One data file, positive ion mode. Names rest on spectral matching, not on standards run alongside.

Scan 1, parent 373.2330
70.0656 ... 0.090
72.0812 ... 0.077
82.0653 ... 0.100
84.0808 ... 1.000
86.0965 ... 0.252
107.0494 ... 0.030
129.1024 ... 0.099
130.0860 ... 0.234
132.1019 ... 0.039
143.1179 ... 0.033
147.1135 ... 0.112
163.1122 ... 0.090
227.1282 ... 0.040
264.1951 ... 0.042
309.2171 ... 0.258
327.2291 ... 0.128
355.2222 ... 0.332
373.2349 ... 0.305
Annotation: Likely formula C18H32N2O6 ([M+H]+, ion C18H33N2O6+). Class: Carboxylic acids and derivatives. Confidence 0.73. Elutes at 2.9 min.
Assigned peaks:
  70.0656 = C4H8N+
  72.0812 = C4H10N+
  82.0653 = C5H8N+
  84.0808 = C5H10N+
  86.0965 = C5H12N+
  129.1024 = C6H13N2O+
  130.0860 = C6H12NO2+
  147.1135 = C6H15N2O2+
  163.1122 = C11H15O+
  264.1951 = C16H26NO2+ (C2H7NO4 lost)
  309.2171 = C17H29N2O3+ (CH2O2 + H2O lost)
  327.2291 = C17H31N2O4+ (CH2O2 lost)
  355.2222 = C18H31N2O5+ (H2O lost)
  373.2349 = precursor

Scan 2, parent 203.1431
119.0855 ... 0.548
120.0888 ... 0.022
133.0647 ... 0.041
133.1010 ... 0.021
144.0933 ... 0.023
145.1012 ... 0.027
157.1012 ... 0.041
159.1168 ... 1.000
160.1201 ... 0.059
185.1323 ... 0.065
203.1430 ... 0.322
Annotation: Composition C14H19O+; not identified further. Confidence 0.99. Elutes at 2.9 min.
Assigned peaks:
  119.0855 = C9H11+ (C5H8O lost)
  133.0647 = C9H9O+ (C5H10 lost)
  157.1012 = C12H13+ (C2H6O lost)
  159.1168 = C12H15+ (C2H4O lost)
  185.1323 = C14H17+ (H2O lost)
  203.1430 = precursor

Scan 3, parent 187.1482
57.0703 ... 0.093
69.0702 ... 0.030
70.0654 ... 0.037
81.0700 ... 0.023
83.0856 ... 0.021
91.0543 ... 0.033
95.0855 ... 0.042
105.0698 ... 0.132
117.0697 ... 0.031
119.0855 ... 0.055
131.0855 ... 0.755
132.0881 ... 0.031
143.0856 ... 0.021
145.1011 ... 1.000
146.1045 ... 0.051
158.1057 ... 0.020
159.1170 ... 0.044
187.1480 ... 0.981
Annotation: Composition C14H19+; not identified further. Confidence 1.00. Elutes at 3.0 min.
Assigned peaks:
  57.0703 = C4H9+ (C10H10 lost)
  95.0855 = C7H11+ (C7H8 lost)
  105.0698 = C8H9+ (C6H10 lost)
  119.0855 = C9H11+ (C5H8 lost)
  131.0855 = C10H11+ (C4H8 lost)
  145.1011 = C11H13+ (C3H6 lost)
  159.1170 = C12H15+ (C2H4 lost)
  187.1480 = precursor

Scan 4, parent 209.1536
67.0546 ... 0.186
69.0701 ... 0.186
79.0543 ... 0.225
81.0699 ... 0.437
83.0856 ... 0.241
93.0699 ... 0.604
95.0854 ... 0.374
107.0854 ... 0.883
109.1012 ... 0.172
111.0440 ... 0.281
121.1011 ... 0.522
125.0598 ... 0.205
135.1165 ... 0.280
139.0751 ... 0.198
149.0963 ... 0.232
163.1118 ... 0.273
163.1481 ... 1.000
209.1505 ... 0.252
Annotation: Composition C13H21O2+; not identified further. Confidence 1.00. Elutes at 2.9 min.
Assigned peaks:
  67.0546 = C5H7+ (C8H14O2 lost)
  69.0701 = C5H9+ (C8H12O2 lost)
  79.0543 = C6H7+ (C7H14O2 lost)
  81.0699 = C6H9+ (C7H12O2 lost)
  83.0856 = C6H11+ (C7H10O2 lost)
  93.0699 = C7H9+ (C6H12O2 lost)
  95.0854 = C7H11+ (C6H10O2 lost)
  107.0854 = C8H11+ (C5H10O2 lost)
  109.1012 = C8H13+ (C5H8O2 lost)
  111.0440 = C6H7O2+ (C7H14 lost)
  121.1011 = C9H13+ (C4H8O2 lost)
  125.0598 = C7H9O2+ (C6H12 lost)
  135.1165 = C10H15+ (C3H6O2 lost)
  139.0751 = C8H11O2+ (C5H10 lost)
  149.0963 = C10H13O+ (C3H8O lost)
  163.1118 = C11H15O+ (C2H6O lost)
  163.1481 = C12H19+ (CH2O2 lost)

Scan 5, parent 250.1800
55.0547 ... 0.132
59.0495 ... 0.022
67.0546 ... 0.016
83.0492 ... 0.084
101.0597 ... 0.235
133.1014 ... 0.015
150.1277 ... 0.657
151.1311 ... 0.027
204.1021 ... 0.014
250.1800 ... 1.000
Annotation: Composition C15H24NO2+; not identified further. Confidence 1.00. Elutes at 2.9 min.
Assigned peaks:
  55.0547 = C4H7+ (C11H17NO2 lost)
  83.0492 = C5H7O+ (C10H17NO lost)
  101.0597 = C5H9O2+ (C10H15N lost)
  150.1277 = C10H16N+ (C5H8O2 lost)
  250.1800 = precursor

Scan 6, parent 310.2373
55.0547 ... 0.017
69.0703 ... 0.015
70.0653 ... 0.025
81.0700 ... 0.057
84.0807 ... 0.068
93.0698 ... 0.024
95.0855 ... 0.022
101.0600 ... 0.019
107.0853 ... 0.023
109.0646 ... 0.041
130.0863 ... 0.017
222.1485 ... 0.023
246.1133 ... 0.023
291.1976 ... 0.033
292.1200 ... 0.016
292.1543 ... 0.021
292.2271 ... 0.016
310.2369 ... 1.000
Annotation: Composition C18H32NO3+; not identified further. Confidence 1.00. Elutes at 2.9 min.
Assigned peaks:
  55.0547 = C4H7+
  69.0703 = C5H9+
  70.0653 = C4H8N+
  81.0700 = C6H9+
  84.0807 = C5H10N+
  93.0698 = C7H9+
  95.0855 = C7H11+
  101.0600 = C5H9O2+
  107.0853 = C8H11+
  109.0646 = C7H9O+
  130.0863 = C6H12NO2+ (C12H20O lost)
  222.1485 = C13H20NO2+ (C5H12O lost)
  292.2271 = C18H30NO2+ (H2O lost)
  310.2369 = precursor

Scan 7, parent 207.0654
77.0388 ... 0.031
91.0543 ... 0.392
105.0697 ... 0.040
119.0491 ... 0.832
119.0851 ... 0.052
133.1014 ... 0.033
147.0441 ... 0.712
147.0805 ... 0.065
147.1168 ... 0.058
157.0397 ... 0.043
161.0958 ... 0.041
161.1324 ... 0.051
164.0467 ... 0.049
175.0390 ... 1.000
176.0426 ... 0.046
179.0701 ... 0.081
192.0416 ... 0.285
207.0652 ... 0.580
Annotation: Sinapic acid, C11H12O5, [M+H-H2O]+, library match (level 2). SMILES c1(OC)cc(C=CC(=O)O)cc(OC)c1O. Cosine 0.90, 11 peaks. Elutes at 2.9 min.
Assigned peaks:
  77.0388 = C6H5+ phenyl
  91.0543 = C7H7+ benzyl/tropylium
  119.0491 = C8H7O+ (C3H4O3 lost)
  147.0441 = C9H7O2+ coumaroyl acylium
  175.0390 = C10H7O3+ (CH4O lost)
  179.0701 = C10H11O3+ (CO lost)
  192.0416 = C10H8O4+•
  207.0652 = precursor

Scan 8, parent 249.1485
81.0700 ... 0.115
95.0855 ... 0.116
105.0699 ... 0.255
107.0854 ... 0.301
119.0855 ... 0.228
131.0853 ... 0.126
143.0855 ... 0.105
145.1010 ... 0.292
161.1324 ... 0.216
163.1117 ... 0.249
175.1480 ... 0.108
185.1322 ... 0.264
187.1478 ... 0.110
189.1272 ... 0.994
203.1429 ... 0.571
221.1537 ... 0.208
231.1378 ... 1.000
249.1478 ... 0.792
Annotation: Composition C15H21O3+; not identified further. Class: Prenol lipids. Confidence 1.00. Elutes at 2.9 min.
Assigned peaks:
  81.0700 = C6H9+ (C9H12O3 lost)
  95.0855 = C7H11+ (C8H10O3 lost)
  105.0699 = C8H9+ (C7H12O3 lost)
  107.0854 = C8H11+ (C7H10O3 lost)
  119.0855 = C9H11+ (C6H10O3 lost)
  131.0853 = C10H11+ (C5H10O3 lost)
  143.0855 = C11H11+ (C4H10O3 lost)
  145.1010 = C11H13+ (C4H8O3 lost)
  161.1324 = C12H17+ (C3H4O3 lost)
  163.1117 = C11H15O+ (C4H6O2 lost)
  175.1480 = C13H19+ (C2H2O3 lost)
  185.1322 = C14H17+ (CH2O2 + H2O lost)
  187.1478 = C14H19+ (CH2O3 lost)
  189.1272 = C13H17O+ (C2H4O2 lost)
  203.1429 = C14H19O+ (CH2O2 lost)
  221.1537 = C14H21O2+ (CO lost)
  231.1378 = C15H19O2+ (H2O lost)
  249.1478 = precursor

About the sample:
Organism: Mus musculus
Mass spectrometer: Q Exactive
Sample: extract: methanol-water (1:1); sleep: ad libitum; method: C18 reverse phase, positive mode, Q Exactive; treatment: BBS (control); time: pre sleep deprivation; material: stool; latitude and longitude as deposited: 42.06 N, 87.67 W; strain: C57BL/6N
Data set: ONR Primary - Stool
Repository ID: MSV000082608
